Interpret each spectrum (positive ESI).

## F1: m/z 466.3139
strong (>30%): 199.1519 209.1341 [C16H17+] 227.1477 319.2408 [C24H31+] 337.2521 [C24H33O+] 412.2805
medium (5-30%): 158.0804 [C7H12NO3+] 171.1218 211.1474 [C16H19+] 213.1638 [C16H21+] 227.1818 229.1619 320.2394 413.2898
Identity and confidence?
Level 3: C26H43NO6 | [M+H]+ | glycocholic acid or isomer | CC(CCC(=O)NCC(=O)O)C1CCC2C3C(O)CC4CC(O)CCC4(C)C3CC(O)C12C. Belongs to Lipids and lipid-like molecules / Steroids and steroid derivatives. Retention time: 271 s.

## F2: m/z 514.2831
strong (>30%): 208.0660 335.2369
medium (5-30%): 126.0256 209.1339 211.1499 227.1464 [C13H23OS+] 253.1585 [C18H21O+] 267.1734 [C19H23O+] 317.2258 336.2403 353.2451 [C24H33O2+] 460.2491 [C26H38NO4S+ loss of 3 H2O] 461.2543 [C23H41O7S+ loss of C3H3N] 478.2552
Annotation?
C26H44NO7S+; most likely C26H43NO7S as [M+H]+. No structure assigned. Class: Steroids and steroid derivatives. (p = 0.94). Retention time: 243 s.
Candidates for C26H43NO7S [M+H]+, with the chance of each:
  7-oxo-taurodeoxycholate, CC(CCC(=O)NCCS(=O)(=O)O)C1CCC2C3C(=O)CC4CC(O)CCC4(C)C3CC(O)C12C 49%
  CC(CCC(=O)NCCS(=O)(=O)O)C1CCC23C4C(CC(O)C12C)C1(C)CCC(O)CC1CC43O 3%
  other 48%

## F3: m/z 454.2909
strong (>30%): 313.2724 [C19H37O3+]
medium (5-30%): 95.0903 155.0153 239.2398 282.2783 [C18H36NO+] 283.2862 314.2778 315.2713
weak (<5%): 109.1039 123.1216 198.0520 215.1859 283.2422 393.2228
Identity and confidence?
Fragments are those of a lysophosphatidylethanolamine. Mass fits LPE 16:0, C21H44NO7P, as [M+H]+. Retention time: 349 s.

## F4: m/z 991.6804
strong (>30%): 184.0773 496.3343 497.3423
medium (5-30%): 104.1015 104.1145 125.0066 [C2H5O6+] 313.2767 459.2217 459.2533 496.2472 498.3348 518.2228 518.3142 519.3290
Which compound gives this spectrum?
Composition C48H101N2O14P2+; not identified further. Class: Glycerophospholipids. (p = 0.98). Retention time: 355 s.

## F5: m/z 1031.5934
strong (>30%): 462.2661 463.2702 498.2870 516.2975
medium (5-30%): 208.0653 [C7H14NO4S+] 337.2516 464.2678 480.2760 481.2802 499.2897 517.3007 1031.5947 [C52H91N2O14S2+ (precursor)]
weak (<5%): 338.2552 518.2996
Which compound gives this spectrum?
Composition C52H91N2O14S2+; not identified further. Class: Steroids and steroid derivatives. (p = 1.00). Retention time: 258 s.

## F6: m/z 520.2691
strong (>30%): 148.0069 [C4H6NO3S+]
medium (5-30%): 230.0471 359.2296 484.2159 484.2502
weak (<5%): 149.0084 150.0031 227.1449 274.1179 395.2522 [C24H36NaO3+] 485.2391 502.2202 502.2500 520.2651 [C26H43NNaO6S+ (precursor)]
Annotation?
C26H43NNaO6S+; most likely C26H43NO6S as [M+Na]+. No structure assigned. Class: Steroids and steroid derivatives. (p = 0.91). Retention time: 254 s.

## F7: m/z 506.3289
strong (>30%): 126.0243 135.1200 147.1211 [C8H19S+] 161.1360 [C9H21S+] 201.1652 215.1800 250.1129 [C10H20NO4S+] 381.3083 506.3286 [C29H48NO4S+ (precursor)]
medium (5-30%): 121.1044 159.1196 [C9H19S+] 175.1514 [C10H23S+] 187.1500 [C11H23S+] 222.0840
What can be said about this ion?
C29H48NO4S+; most likely C29H51NO6S as [M+H-2H2O]+. No structure assigned. Class: Steroids and steroid derivatives. (p = 0.91). Retention time: 324 s.
Candidates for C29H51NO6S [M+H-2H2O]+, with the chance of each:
  3alpha,7alpha-dihydroxy-5beta-cholestan-26-oyl taurine, CC(CCCC(C)C1CCC2C3C(O)CC4CC(O)CCC4(C)C3CCC12C)C(=O)NCCS(=O)(=O)O 48%
  other 52%

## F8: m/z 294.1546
strong (>30%): 230.1386 [C11H20NO4+ loss of CH2O2 + H2O]
medium (5-30%): 97.0334 132.1057 143.0628 144.1067 161.0693 174.0792 210.1193 212.1285 [C11H18NO3+ loss of CH6O4] 220.0852 231.1428 258.1361 [C12H20NO5+ loss of 2 H2O] 259.1438 276.1427 [C12H22NO6+ loss of H2O]
Identity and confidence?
C12H24NO7+; most likely C12H23NO7 as [M+H]+. No structure assigned. Class: Carboxylic acids and derivatives. (p = 0.92). Retention time: 23 s.

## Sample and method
Source given for the study: animalia
MS platform: maXis
Preparation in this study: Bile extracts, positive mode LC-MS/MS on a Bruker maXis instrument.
Method: positive mode LC-MS/MS, maXis
Material: bile
Title: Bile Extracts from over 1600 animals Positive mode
Keywords: Bile Acids, Animals, Bile Salts
Accession: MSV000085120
